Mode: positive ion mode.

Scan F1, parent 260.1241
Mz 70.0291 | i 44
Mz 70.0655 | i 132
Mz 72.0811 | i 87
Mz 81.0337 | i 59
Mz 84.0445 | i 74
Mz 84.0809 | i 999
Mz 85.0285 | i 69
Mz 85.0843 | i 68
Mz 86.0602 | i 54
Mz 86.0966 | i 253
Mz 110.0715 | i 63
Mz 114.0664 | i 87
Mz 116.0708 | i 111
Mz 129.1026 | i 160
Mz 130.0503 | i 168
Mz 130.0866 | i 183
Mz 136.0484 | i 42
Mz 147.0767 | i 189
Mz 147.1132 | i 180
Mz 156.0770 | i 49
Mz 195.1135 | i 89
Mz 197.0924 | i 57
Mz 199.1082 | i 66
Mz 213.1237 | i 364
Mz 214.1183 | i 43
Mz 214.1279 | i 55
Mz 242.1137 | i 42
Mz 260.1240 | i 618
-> C10H18N3O5+; most likely C10H17N3O5 as [M+H]+. No structure assigned. Estimated probability 0.98. Elutes at 19 s.
Assigned peaks: 70.0291: C3H4NO+; 70.0655: C4H8N+; 72.0811: C4H10N+; 81.0337: C5H5O+; 84.0445: C4H6NO+; 84.0809: C5H10N+; 85.0285: C4H5O2+; 86.0602: C4H8NO+; 86.0966: C5H12N+; 110.0715: C5H8N3+; 114.0664: C4H8N3O+; 116.0708: C5H10NO2+; 129.1026: C6H13N2O+; 130.0503: C5H8NO3+; 130.0866: C6H12NO2+; 147.0767: C5H11N2O3+; 147.1132: C6H15N2O2+; 156.0770: C6H10N3O2+; 197.0924: C9H13N2O3+ (loss of CH5NO2); 199.1082: C9H15N2O3+ (loss of CH3NO2); 214.1183: C9H16N3O3+ (loss of CH2O2); 242.1137: C10H16N3O4+ (loss of H2O); 260.1240: C10H18N3O5+ precursor

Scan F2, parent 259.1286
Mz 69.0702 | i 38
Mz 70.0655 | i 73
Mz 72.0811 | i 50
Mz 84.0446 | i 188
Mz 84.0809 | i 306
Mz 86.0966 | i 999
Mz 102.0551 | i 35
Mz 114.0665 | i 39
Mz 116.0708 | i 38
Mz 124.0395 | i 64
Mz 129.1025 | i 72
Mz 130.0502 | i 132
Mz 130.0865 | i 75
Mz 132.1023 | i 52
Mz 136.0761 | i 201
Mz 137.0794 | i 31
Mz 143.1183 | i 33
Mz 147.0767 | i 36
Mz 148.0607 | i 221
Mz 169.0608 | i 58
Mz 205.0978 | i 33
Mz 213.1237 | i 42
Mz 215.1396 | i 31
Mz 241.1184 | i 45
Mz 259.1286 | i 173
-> C11H19N2O5+; most likely C11H18N2O5 as [M+H]+. No structure assigned. Estimated probability 0.94. Elutes at 21 s.
Assigned peaks: 70.0655: C4H8N+; 72.0811: C4H10N+; 84.0446: C4H6NO+; 84.0809: C5H10N+; 86.0966: C5H12N+; 124.0395: C6H6NO2+; 129.1025: C6H13N2O+; 130.0502: C5H8NO3+; 130.0865: C6H12NO2+; 132.1023: C6H14NO2+; 136.0761: C8H10NO+; 148.0607: C5H10NO4+; 169.0608: C7H9N2O3+ (loss of C4H10O2); 213.1237: C10H17N2O3+ (loss of CH2O2); 241.1184: C11H17N2O4+ (loss of H2O); 259.1286: C11H19N2O5+ precursor

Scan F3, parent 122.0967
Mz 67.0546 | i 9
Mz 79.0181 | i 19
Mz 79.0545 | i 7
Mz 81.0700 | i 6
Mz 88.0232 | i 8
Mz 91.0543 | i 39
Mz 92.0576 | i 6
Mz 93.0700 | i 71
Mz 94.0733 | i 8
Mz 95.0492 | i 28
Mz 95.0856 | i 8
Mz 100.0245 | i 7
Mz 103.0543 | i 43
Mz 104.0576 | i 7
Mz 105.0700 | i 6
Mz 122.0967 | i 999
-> Composition C8H12N+; not identified further. Estimated probability 0.98. Elutes at 26 s.
Assigned peaks: 67.0546: C5H7+ (loss of C3H5N); 79.0545: C6H7+ (loss of C2H5N); 81.0700: C6H9+ (loss of C2H3N); 91.0543: C7H7+ (loss of CH5N); 93.0700: C7H9+ (loss of CH3N); 95.0856: C7H11+ (loss of HCN); 105.0700: C8H9+ (loss of NH3); 122.0967: C8H12N+ precursor

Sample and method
Organism or sample type: Mus musculus
Instrument: Q Exactive
Treatment: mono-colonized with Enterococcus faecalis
Material: feces
Project: Mono-Colonized GF Reporter Mice
Tags: Germ-free, Mouse
